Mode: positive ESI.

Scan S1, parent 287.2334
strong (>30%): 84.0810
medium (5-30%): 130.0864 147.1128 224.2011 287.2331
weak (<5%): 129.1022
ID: Ion C15H31N2O3+, likely [M+H]+ of C15H30N2O3; structure open. Retention 233 s.
Ranked candidates for C15H30N2O3 [M+H]+: 2-amino-6-(nonanoylamino)hexanoic acid, CCCCCCCCC(=O)NCCCCC(N)C(=O)O (in silico) (0.10); CC(C)CCCCCC(=O)NC(CCCCN)C(=O)O (in silico) (0.06); Lys-C9:0, CCCCCCCCC(=O)NC(CCCCN)C(=O)O (in silico) (0.04); other (0.80)
Assigned peaks: 287.2331: C15H31N2O3+ precursor; 224.2011: C14H26NO+ loss of CH5NO2; 147.1128: C6H15N2O2+ loss of C9H16O; 130.0864: C6H12NO2+ loss of C9H19NO; 84.0810: C5H10N+

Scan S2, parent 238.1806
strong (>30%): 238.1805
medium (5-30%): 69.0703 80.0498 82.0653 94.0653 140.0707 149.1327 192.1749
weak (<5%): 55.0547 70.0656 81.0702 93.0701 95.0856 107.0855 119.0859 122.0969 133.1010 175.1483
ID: Composition C14H24NO2+; not identified further. Retention 234 s.
Assigned peaks: 238.1805: C14H24NO2+ precursor; 192.1749: C13H22N+ loss of CH2O2; 175.1483: C13H19+ loss of CH5NO2; 149.1327: C11H17+ loss of C3H7NO2; 140.0707: C7H10NO2+ loss of C7H14; 133.1010: C10H13+ loss of C4H11NO2; 122.0969: C8H12N+ loss of C6H12O2; 119.0859: C9H11+ loss of C5H13NO2; 107.0855: C8H11+ loss of C6H13NO2; 95.0856: C7H11+ loss of C7H13NO2; 94.0653: C6H8N+ loss of C8H16O2; 93.0701: C7H9+ loss of C7H15NO2; 82.0653: C5H8N+ loss of C9H16O2; 81.0702: C6H9+ loss of C8H15NO2; 80.0498: C5H6N+ loss of C9H18O2; 70.0656: C4H8N+ loss of C10H16O2; 69.0703: C5H9+ loss of C9H15NO2; 55.0547: C4H7+ loss of C10H17NO2

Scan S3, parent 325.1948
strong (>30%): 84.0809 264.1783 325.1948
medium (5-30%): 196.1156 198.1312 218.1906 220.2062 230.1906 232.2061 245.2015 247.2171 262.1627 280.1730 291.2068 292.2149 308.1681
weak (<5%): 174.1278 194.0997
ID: Level 4: C17H28N2O2S | [M+H]+. Retention 239 s.
Assigned peaks: 325.1948: C17H29N2O2S+ precursor; 308.1681: C17H26NO2S+ loss of NH3; 291.2068: C17H27N2O2+ loss of H2S; 280.1730: C16H26NOS+ loss of CH3NO; 264.1783: C16H26NS+ loss of CH3NO2; 262.1627: C16H24NS+ loss of CH5NO2; 247.2171: C16H27N2+ loss of CH2O2S; 245.2015: C16H25N2+ loss of CH4O2S; 232.2061: C16H26N+ loss of CH3NO2S; 230.1906: C16H24N+ loss of CH5NO2S; 220.2062: C15H26N+ loss of C2H3NO2S; 218.1906: C15H24N+ loss of C2H5NO2S; 198.1312: C11H20NS+ loss of C6H9NO2; 196.1156: C11H18NS+ loss of C6H11NO2; 194.0997: C11H16NS+ loss of C6H13NO2; 174.1278: C12H16N+ loss of C5H13NO2S; 84.0809: C5H10N+

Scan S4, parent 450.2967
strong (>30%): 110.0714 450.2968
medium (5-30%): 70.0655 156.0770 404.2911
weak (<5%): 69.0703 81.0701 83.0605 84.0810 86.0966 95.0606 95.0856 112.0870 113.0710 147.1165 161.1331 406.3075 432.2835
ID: Ion C24H40N3O5+, likely [M+H]+ of C24H39N3O5; structure open. Likely class: Carboxylic acids and derivatives. Retention 240 s.
Assigned peaks: 450.2968: C24H40N3O5+ precursor; 406.3075: C23H40N3O3+ loss of CO2; 404.2911: C23H38N3O3+ loss of CH2O2; 156.0770: C6H10N3O2+; 112.0870: C5H10N3+; 110.0714: C5H8N3+; 95.0606: C5H7N2+; 86.0966: C5H12N+; 81.0701: C6H9+; 70.0655: C4H8N+; 69.0703: C5H9+

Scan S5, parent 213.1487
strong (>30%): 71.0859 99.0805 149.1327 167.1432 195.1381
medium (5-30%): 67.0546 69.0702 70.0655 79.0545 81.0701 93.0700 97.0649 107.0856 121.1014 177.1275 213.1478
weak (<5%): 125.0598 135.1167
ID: Composition C12H21O3+; not identified further. Retention 240 s.
Assigned peaks: 213.1478: C12H21O3+ precursor; 195.1381: C12H19O2+ loss of H2O; 177.1275: C12H17O+ loss of 2 H2O; 167.1432: C11H19O+ loss of CH2O2; 149.1327: C11H17+ loss of CH2O2 + H2O; 135.1167: C10H15+ loss of C2H6O3; 121.1014: C9H13+ loss of C3H8O3; 107.0856: C8H11+ loss of C4H10O3; 99.0805: C6H11O+ loss of C6H10O2; 97.0649: C6H9O+ loss of C6H12O2; 93.0700: C7H9+ loss of C5H12O3; 81.0701: C6H9+ loss of C6H12O3; 79.0545: C6H7+ loss of C6H14O3; 71.0859: C5H11+ loss of C7H10O3; 69.0702: C5H9+ loss of C7H12O3; 67.0546: C5H7+ loss of C7H14O3

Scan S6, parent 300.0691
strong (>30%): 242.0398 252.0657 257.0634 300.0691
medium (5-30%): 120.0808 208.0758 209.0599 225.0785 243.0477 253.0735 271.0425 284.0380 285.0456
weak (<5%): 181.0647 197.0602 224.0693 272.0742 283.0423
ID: Composition C16H14NO3S+; not identified further. Retention 243 s.
Assigned peaks: 300.0691: C16H14NO3S+ precursor; 285.0456: C15H11NO3S+•; 284.0380: C15H10NO3S+ loss of CH4; 271.0425: C15H11O3S+ loss of CH3N; 257.0634: C15H13O2S+ loss of HNCO; 253.0735: C15H11NO3+•; 252.0657: C15H10NO3+ loss of CH4S; 243.0477: C14H11O2S+ loss of C2H3NO; 242.0398: C14H10O2S+•; 209.0599: C14H9O2+ loss of C2H5NOS; 208.0758: C14H10NO+ loss of C2H4O2S; 181.0647: C13H9O+ loss of C3H5NO2S; 120.0808: C8H10N+ loss of C8H4O3S

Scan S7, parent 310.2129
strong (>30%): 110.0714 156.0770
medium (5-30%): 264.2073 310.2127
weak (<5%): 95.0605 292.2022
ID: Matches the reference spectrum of C10:0 N-Acyl Histidine. Formula C16H27N3O3, ion [M+H]+, structure CCCCCCCCCC(=O)NC(Cc1c[nH]cn1)C(=O)O. Isomers are not excluded. Retention 245 s.
Assigned peaks: 310.2127: C16H28N3O3+ precursor; 292.2022: C16H26N3O2+ loss of H2O; 264.2073: C15H26N3O+ loss of CH2O2; 156.0770: C6H10N3O2+ loss of C10H18O; 110.0714: C5H8N3+ histidine immonium; 95.0605: C5H7N2+

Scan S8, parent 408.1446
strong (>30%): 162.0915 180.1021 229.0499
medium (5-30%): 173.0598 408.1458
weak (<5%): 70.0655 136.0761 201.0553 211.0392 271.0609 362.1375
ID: Ion formula probably C23H22NO6+. Retention 245 s.
Assigned peaks: 408.1458: C23H22NO6+ precursor; 229.0499: C13H9O4+ loss of C10H13NO2; 180.1021: C10H14NO2+; 173.0598: C11H9O2+; 162.0915: C10H12NO+; 70.0655: C4H8N+

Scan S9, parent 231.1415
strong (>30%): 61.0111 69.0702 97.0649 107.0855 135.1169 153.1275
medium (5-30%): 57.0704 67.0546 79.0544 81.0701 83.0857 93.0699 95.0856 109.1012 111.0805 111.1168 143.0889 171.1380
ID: Composition C12H23O2S+; not identified further. Retention 248 s.
Assigned peaks: 171.1380: C10H19O2+ loss of C2H4S; 153.1275: C10H17O+ loss of C2H6OS; 143.0889: C8H15S+ loss of C4H8O2; 135.1169: C10H15+ loss of C2H8O2S; 111.1168: C8H15+ loss of C4H8O2S; 111.0805: C7H11O+ loss of C5H12OS; 109.1012: C8H13+ loss of C4H10O2S; 107.0855: C8H11+ loss of C4H12O2S; 97.0649: C6H9O+ loss of C6H14OS; 95.0856: C7H11+ loss of C5H12O2S; 93.0699: C7H9+ loss of C5H14O2S; 83.0857: C6H11+ loss of C6H12O2S; 81.0701: C6H9+ loss of C6H14O2S; 79.0544: C6H7+ loss of C6H16O2S; 69.0702: C5H9+ loss of C7H14O2S; 67.0546: C5H7+ loss of C7H16O2S; 61.0111: C2H5S+ loss of C10H18O2; 57.0704: C4H9+ loss of C8H14O2S

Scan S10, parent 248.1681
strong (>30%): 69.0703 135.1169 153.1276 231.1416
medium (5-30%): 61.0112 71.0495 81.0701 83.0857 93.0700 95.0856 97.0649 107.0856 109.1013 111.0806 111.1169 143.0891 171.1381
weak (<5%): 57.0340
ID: Composition C12H26NO2S+; not identified further. Retention 249 s.
Assigned peaks: 231.1416: C12H23O2S+ loss of NH3; 171.1381: C10H19O2+ loss of C2H7NS; 153.1276: C10H17O+ loss of C2H9NOS; 143.0891: C8H15S+ loss of C4H11NO2; 135.1169: C10H15+ loss of C2H11NO2S; 111.1169: C8H15+ loss of C4H11NO2S; 111.0806: C7H11O+ loss of C5H15NOS; 109.1013: C8H13+ loss of C4H13NO2S; 107.0856: C8H11+ loss of C4H15NO2S; 97.0649: C6H9O+ loss of C6H17NOS; 95.0856: C7H11+ loss of C5H15NO2S; 93.0700: C7H9+ loss of C5H17NO2S; 83.0857: C6H11+ loss of C6H15NO2S; 81.0701: C6H9+ loss of C6H17NO2S; 71.0495: C4H7O+ loss of C8H19NOS; 69.0703: C5H9+ loss of C7H17NO2S; 61.0112: C2H5S+ loss of C10H21NO2; 57.0340: C3H5O+ loss of C9H21NOS

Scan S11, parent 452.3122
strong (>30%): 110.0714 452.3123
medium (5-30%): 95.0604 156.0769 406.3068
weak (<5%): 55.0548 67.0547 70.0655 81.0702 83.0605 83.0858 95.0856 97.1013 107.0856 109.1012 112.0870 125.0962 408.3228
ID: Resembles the [M+H]+ spectrum of FA 14:1 amide of histidine (m/z 364.2595); the precursor differs by +C4H8O2. (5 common, 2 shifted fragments) That gives C24H41N3O5 ([M+H]+). The formula is firmer than the structure. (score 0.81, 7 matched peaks). Retention 249 s.
Assigned peaks: 452.3123: C24H42N3O5+ precursor; 406.3068: C23H40N3O3+ loss of CH2O2; 156.0769: C6H10N3O2+; 110.0714: C5H8N3+; 95.0856: C7H11+; 95.0604: C5H7N2+; 83.0605: C4H7N2+

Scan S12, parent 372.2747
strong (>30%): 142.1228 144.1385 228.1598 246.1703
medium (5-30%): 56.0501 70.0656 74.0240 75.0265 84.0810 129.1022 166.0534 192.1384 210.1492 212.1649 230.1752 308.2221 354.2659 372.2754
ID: Ion C20H38NO5+, likely [M+H]+ of C20H37NO5; structure open. Retention 249 s.
Assigned peaks: 372.2754: C20H38NO5+ precursor; 308.2221: C18H30NO3+ loss of C2H8O2; 246.1703: C12H24NO4+ loss of C8H14O; 230.1752: C12H24NO3+ loss of C8H14O2; 228.1598: C12H22NO3+ loss of C8H16O2; 212.1649: C12H22NO2+ loss of C8H16O3; 210.1492: C12H20NO2+ loss of C8H18O3; 192.1384: C12H18NO+ loss of C8H20O4; 144.1385: C8H18NO+; 142.1228: C8H16NO+; 84.0810: C5H10N+; 74.0240: C2H4NO2+; 70.0656: C4H8N+; 56.0501: C3H6N+

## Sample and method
Species named by the depositors: Bacteria
Mass spectrometer: Q Exactive
Study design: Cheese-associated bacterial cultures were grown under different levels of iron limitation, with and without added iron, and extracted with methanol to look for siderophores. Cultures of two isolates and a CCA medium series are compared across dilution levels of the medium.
Treatment: iron added
Strain: JB182
Project: Cheese culture extracts 20190516
Keywords: cheese, bacteria, siderophore
